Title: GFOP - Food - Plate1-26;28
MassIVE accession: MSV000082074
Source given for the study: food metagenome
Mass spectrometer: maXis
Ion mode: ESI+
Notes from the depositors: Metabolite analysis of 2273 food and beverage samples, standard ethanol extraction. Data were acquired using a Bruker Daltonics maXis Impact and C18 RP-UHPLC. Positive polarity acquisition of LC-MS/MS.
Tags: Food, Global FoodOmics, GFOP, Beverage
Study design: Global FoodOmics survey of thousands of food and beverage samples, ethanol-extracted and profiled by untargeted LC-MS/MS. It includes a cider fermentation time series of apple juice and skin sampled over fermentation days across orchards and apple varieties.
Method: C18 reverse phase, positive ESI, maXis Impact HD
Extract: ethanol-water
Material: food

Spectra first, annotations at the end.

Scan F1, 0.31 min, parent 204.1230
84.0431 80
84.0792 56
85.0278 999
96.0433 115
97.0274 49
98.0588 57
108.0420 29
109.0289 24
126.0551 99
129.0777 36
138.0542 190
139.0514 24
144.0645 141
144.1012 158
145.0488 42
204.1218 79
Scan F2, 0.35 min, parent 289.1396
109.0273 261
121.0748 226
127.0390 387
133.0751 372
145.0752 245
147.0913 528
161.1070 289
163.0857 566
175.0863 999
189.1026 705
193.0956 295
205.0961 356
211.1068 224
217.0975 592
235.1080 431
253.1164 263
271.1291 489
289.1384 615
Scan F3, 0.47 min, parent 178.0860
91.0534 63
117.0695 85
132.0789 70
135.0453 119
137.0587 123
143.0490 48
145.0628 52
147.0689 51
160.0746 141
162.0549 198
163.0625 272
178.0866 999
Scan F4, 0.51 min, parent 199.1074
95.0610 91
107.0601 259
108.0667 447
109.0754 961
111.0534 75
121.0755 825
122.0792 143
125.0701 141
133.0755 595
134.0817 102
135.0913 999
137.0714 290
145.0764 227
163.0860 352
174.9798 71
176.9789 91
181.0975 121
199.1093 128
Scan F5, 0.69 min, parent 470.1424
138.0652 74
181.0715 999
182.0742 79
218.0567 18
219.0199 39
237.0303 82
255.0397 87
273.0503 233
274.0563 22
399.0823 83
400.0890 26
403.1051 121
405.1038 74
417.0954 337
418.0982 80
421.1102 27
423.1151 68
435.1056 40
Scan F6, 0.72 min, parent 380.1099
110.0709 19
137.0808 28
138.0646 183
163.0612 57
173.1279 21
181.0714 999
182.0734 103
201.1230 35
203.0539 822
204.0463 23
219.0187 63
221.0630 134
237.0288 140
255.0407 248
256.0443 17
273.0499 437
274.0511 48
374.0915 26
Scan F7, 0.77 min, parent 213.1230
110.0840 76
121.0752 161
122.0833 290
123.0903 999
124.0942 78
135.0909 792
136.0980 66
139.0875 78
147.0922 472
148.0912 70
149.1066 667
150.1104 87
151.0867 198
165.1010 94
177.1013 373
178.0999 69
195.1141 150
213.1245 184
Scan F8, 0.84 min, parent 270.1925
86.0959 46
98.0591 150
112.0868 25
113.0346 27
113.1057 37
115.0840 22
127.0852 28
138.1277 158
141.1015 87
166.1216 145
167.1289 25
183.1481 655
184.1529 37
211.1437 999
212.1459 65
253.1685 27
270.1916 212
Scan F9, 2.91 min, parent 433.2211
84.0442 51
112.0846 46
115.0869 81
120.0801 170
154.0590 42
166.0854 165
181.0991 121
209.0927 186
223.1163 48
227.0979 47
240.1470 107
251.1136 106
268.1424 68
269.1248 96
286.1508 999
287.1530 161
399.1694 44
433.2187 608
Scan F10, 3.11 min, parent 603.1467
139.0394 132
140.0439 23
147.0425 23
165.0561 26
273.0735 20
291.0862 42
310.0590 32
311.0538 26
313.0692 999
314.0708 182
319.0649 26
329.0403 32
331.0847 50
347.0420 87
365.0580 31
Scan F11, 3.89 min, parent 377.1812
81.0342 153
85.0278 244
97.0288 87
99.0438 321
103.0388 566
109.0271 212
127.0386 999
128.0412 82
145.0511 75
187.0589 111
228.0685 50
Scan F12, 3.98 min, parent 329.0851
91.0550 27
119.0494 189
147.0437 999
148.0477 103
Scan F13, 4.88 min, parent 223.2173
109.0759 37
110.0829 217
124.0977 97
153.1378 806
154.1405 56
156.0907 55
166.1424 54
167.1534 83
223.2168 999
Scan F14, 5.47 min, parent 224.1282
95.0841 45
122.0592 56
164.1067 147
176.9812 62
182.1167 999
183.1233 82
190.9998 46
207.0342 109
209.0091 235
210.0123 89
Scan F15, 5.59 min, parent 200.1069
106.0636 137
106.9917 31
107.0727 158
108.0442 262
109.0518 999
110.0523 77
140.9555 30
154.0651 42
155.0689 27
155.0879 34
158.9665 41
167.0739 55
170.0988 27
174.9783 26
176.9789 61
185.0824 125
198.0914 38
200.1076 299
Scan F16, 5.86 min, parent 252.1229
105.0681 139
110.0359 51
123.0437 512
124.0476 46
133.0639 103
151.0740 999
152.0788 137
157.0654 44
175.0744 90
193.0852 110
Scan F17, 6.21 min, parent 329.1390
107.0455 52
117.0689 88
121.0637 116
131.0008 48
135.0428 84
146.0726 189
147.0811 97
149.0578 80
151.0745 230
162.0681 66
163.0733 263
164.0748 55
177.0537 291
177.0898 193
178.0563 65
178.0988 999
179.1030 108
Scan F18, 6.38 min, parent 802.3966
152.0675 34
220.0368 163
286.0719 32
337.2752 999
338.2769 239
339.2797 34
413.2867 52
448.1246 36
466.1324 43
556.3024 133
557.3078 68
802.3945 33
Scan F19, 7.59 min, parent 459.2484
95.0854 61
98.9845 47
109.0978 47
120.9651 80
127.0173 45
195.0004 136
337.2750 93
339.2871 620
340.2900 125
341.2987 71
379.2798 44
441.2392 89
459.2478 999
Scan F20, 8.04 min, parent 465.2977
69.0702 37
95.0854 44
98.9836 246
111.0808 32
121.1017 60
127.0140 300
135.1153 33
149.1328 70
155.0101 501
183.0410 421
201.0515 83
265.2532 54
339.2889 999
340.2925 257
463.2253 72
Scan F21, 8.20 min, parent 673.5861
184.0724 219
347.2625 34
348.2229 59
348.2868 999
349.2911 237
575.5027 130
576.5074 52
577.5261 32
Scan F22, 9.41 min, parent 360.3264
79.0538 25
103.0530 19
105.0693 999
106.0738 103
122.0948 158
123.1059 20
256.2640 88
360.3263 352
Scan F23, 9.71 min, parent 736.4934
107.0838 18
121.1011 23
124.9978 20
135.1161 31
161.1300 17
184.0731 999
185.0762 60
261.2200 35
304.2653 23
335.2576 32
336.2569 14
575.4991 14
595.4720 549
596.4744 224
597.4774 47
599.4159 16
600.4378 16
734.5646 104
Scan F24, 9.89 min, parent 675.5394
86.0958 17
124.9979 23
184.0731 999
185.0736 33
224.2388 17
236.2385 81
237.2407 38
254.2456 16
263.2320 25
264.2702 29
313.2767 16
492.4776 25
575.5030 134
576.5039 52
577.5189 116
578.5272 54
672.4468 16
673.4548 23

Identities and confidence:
F1 (204.1230): [M]+ of C9H18NO4: Acetylcarnitine, CC(=O)OC(CC(=O)O)C[N+](C)(C)C.
Structure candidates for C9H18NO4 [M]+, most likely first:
93% Acetylcarnitine, CC(=O)OC(CC(=O)O)C[N+](C)(C)C
7% something else
Assigned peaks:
85.0278 C4H5O2+ acylcarnitine marker
96.0433 C5H6NO+
97.0274 C5H5O2+
98.0588 C5H8NO+
126.0551 C6H8NO2+ loss of C3H10O2
138.0542 C7H8NO2+ loss of C2H10O2
144.0645 C6H10NO3+ loss of C3H8O
144.1012 C7H14NO2+ loss of C2H4O2
145.0488 C6H9O4+ (*CC(CC(=O)O)OC(C)=O)
204.1218 precursor
F2 (289.1396): Likely formula C12H20N2O6 ([M+H]+, ion C12H21N2O6+). Likely class: Diazines. Estimated probability 1.00.
Structure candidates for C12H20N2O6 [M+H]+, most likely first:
9% 4-[6-(2,3,4-trihydroxybutyl)pyrazin-2-yl]butane-1,2,3-triol, OCC(O)C(O)Cc1cncc(CC(O)C(O)CO)n1
6% 4-[5-(2,3,4-trihydroxybutyl)pyrazin-2-yl]butane-1,2,3-triol, OCC(O)C(O)Cc1cnc(CC(O)C(O)CO)cn1 (in silico)
85% something else
Assigned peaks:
109.0273 C6H5O2+
121.0748 C7H9N2+
127.0390 C6H7O3+
133.0751 C8H9N2+
145.0752 C9H9N2+
147.0913 C9H11N2+
161.1070 C10H13N2+
163.0857 C9H11N2O+
175.0863 C10H11N2O+
193.0956 C10H13N2O2+ loss of C2H8O4
205.0961 C11H13N2O2+ loss of CH8O4
211.1068 C10H15N2O3+ loss of C2H6O3
217.0975 C12H13N2O2+ loss of H8O4
235.1080 C12H15N2O3+ loss of 3 H2O
253.1164 C12H17N2O4+ loss of 2 H2O
271.1291 C12H19N2O5+ loss of H2O
289.1384 precursor
F3 (178.0860): The ion is C10H12NO2+. Estimated probability 1.00.
Assigned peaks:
91.0534 C7H7+ loss of C3H5NO2
117.0695 C9H9+ loss of CH3NO2
137.0587 C8H9O2+ loss of C2H3N
143.0490 C10H7O+ loss of H2O + NH3
160.0746 C10H10NO+ loss of H2O
162.0549 C9H8NO2+ loss of CH4
163.0625 C9H9NO2+•
178.0866 precursor
F4 (199.1074): Likely formula C9H14N2O3 ([M+H]+, ion C9H15N2O3+). Likely class: Diazines. Estimated probability 0.99.
Structure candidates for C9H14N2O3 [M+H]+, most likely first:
36% 2-Methyl-3-(2',3',4'-trihydroxybutyl)pyrazine, Cc1nccnc1CC(O)C(O)CO
17% 4-(6-methylpyrazin-2-yl)butane-1,2,3-triol, Cc1cncc(CC(O)C(O)CO)n1
47% something else
Assigned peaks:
107.0601 C6H7N2+ loss of C3H8O3
109.0754 C6H9N2+ loss of C3H6O3
121.0755 C7H9N2+ loss of C2H6O3
125.0701 C6H9N2O+ loss of C3H6O2
133.0755 C8H9N2+ loss of CH6O3
135.0913 C8H11N2+ loss of CH2O2 + H2O
137.0714 C7H9N2O+ loss of C2H6O2
145.0764 C9H9N2+ loss of 3 H2O
163.0860 C9H11N2O+ loss of 2 H2O
199.1093 precursor
F5 (470.1424): Unknown.
F6 (380.1099): No confident match or formula.
F7 (213.1230): Likely formula C10H16N2O3 ([M+H]+, ion C10H17N2O3+). Estimated probability 0.99.
Structure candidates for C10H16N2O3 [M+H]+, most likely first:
13% 4-(5,6-dimethylpyrazin-2-yl)butane-1,2,3-triol, Cc1ncc(CC(O)C(O)CO)nc1C
6% Cc1cnc(C)c(CC(O)C(O)CO)n1 (in silico)
3% Cc1cnc(CC(O)C(O)CO)c(C)n1 (in silico)
78% something else
Assigned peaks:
121.0752 C7H9N2+ loss of C3H8O3
122.0833 C7H10N2+•
123.0903 C7H11N2+ loss of C3H6O3
135.0909 C8H11N2+ loss of C2H6O3
149.1066 C9H13N2+ loss of CH2O2 + H2O
151.0867 C8H11N2O+ loss of C2H6O2
165.1010 C9H13N2O+ loss of CH4O2
177.1013 C10H13N2O+ loss of 2 H2O
213.1245 precursor
F8 (270.1925): Likely formula C12H23N5O2 ([M+H]+, ion C12H24N5O2+). Estimated probability 0.97.
Structure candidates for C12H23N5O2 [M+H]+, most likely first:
44% cyclo(L-Leu-Arg), CC(C)CC1NC(=O)C(CCCNC(=N)N)NC1=O
7% CCC(C)C1NC(=O)C(CCCNC(=N)N)NC1=O (in silico)
49% something else
Assigned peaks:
86.0959 C5H12N+
98.0591 C5H8NO+
138.1277 C9H16N+
141.1015 C7H13N2O+
166.1216 C10H16NO+
183.1481 C10H19N2O+ loss of C2H5N3O
211.1437 C11H19N2O2+ loss of CH5N3
270.1916 precursor
F9 (433.2211): Likely formula C20H28N6O5 ([M+H]+, ion C20H29N6O5+). Estimated probability 0.97.
Structure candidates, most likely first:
14% N=C(N)NCCCC(NC(=O)C1CCC(=O)N1)C(=O)NC(Cc1ccccc1)C(=O)O as [M+H]+ (in silico)
4% Glu-Arg-Phe, NC(N)=NCCCC(NC(=O)C(N)CCC(=O)O)C(=O)NC(Cc1ccccc1)C(=O)O as [M+H-H2O]+
82% something else
Assigned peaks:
84.0442 C4H6NO+
115.0869 C5H11N2O+
120.0801 C8H10N+
166.0854 C9H12NO2+
240.1470 C12H20N2O3+•
251.1136 C11H15N4O3+
268.1424 C16H18N3O+
286.1508 C11H20N5O4+
433.2187 precursor
F10 (603.1467): The ion is C30H28NaO12+. Estimated probability 0.98.
Assigned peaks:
139.0394 C7H7O3+
291.0862 C15H15O6+
313.0692 C17H13O6+
331.0847 C10H19O12+
F11 (377.1812): The ion is C17H29O9+. Estimated probability 0.93.
Structure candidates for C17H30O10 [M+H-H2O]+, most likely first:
11% CCCC(C)OC1OC(COC(=O)CC(C)(O)CC(=O)O)C(O)C(O)C1O
89% something else
Assigned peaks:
81.0342 C5H5O+
85.0278 C4H5O2+
97.0288 C5H5O2+
99.0438 C5H7O2+
103.0388 C4H7O3+
109.0271 C6H5O2+
127.0386 C6H7O3+
187.0589 C8H11O5+
F12 (329.0851): The ion is C12H18NaO9+. Another ion of the same compound would help confirm this. Estimated probability 0.92.
Assigned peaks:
119.0494 C8H7O+
147.0437 C9H7O2+
F13 (223.2173): Likely formula C14H26N2 ([M+H]+, ion C14H27N2+). Estimated probability 0.90.
Assigned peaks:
109.0759 C6H9N2+
153.1378 C9H17N2+ loss of C5H10
167.1534 C10H19N2+ loss of C4H8
223.2168 precursor
F14 (224.1282): The ion is C12H18NO3+. Estimated probability 0.98.
Assigned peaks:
122.0592 C7H8NO+
164.1067 C10H14NO+ loss of C2H4O2
182.1167 C10H16NO2+ loss of C2H2O
F15 (200.1069): Likely formula C13H13NO ([M+H]+, ion C13H14NO+). Likely class: Benzene and substituted derivatives. Estimated probability 0.98.
Assigned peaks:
107.0727 C7H9N+•
108.0442 C6H6NO+ loss of C7H8
109.0518 C6H7NO+•
154.0651 C11H8N+ loss of C2H6O
185.0824 C12H11NO+•
200.1076 precursor
F16 (252.1229): The ion is C13H18NO4+. Estimated probability 1.00.
Structure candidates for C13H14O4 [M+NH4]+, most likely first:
35% 4-Allyl-1,2-diacetoxybenzene, C=CCc1ccc(OC(C)=O)c(OC(C)=O)c1
5% (2-acetyloxy-3-prop-2-enylphenyl) acetate, C=CCc1cccc(OC(C)=O)c1OC(C)=O
60% something else
Assigned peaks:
123.0437 C7H7O2+
133.0639 C9H9O+
151.0740 C9H11O2+
175.0744 C11H11O2+ loss of C2H7NO2
193.0852 C11H13O3+ loss of C2H5NO
F17 (329.1390): The ion is C19H21O5+.
Structure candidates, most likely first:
5% Kadsurenin M, COc1ccc(C2Oc3c(OC)cc(C=O)cc3C2C)cc1OC as [M+H]+
4% COc1ccc(C2Oc3cc(C(C)=O)ccc3OC2C)cc1OC as [M+H]+ (in silico)
3% COc1ccc(C(O)C(C)Oc2ccc(C=O)cc2OC)cc1OC as [M+H-H2O]+ (in silico)
88% something else
Assigned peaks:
117.0689 C9H9+
121.0637 C8H9O+
135.0428 C8H7O2+
146.0726 C10H10O+•
151.0745 C9H11O2+
177.0537 C10H9O3+
177.0898 C11H13O2+
178.0988 C11H14O2+•
F18 (802.3966): Unassigned.
F19 (459.2484): Likely formula C21H41O7P ([M+Na]+, ion C21H41NaO7P+). Likely class: Glycerophospholipids.
Assigned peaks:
95.0854 C7H11+
339.2871 C19H40NaO3+
379.2798 C21H40NaO4+ loss of HPO3
459.2478 precursor
F20 (465.2977): Likely formula C23H45O7P ([M+H]+, ion C23H46O7P+).
Structure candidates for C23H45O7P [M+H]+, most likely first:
48% CCCCCCCCC=CCCCCCCCC(=O)OCC(O)COP(=O)(O)OCC
19% CCCCCCCCC=CCCCCCCCC(=O)OCC(O)COP(=O)(OC)OC
33% something else
Assigned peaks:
95.0854 C7H11+
98.9836 H4O4P+
121.1017 C9H13+
149.1328 C11H17+
155.0101 C3H8O5P+
183.0410 C5H12O5P+
201.0515 C5H14O6P+
339.2889 C21H39O3+
F21 (673.5861): The ion is C40H78N2NaO4+. Estimated probability 0.93.
Assigned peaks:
575.5027 C37H67O4+ loss of C3H11N2Na
F22 (360.3264): The ion is C24H42NO+. Estimated probability 1.00.
Assigned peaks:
105.0693 C8H9+
360.3263 precursor
F23 (736.4934): The ion is C41H71NO8P+. Estimated probability 1.00.
Assigned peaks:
184.0731 C5H15NO4P+
595.4720 C39H63O4+
F24 (675.5394): [M+H]+ of SM 32:1;O2, C37H75N2O6P. Estimated probability 0.95.
Assigned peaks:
184.0731 C5H15NO4P+
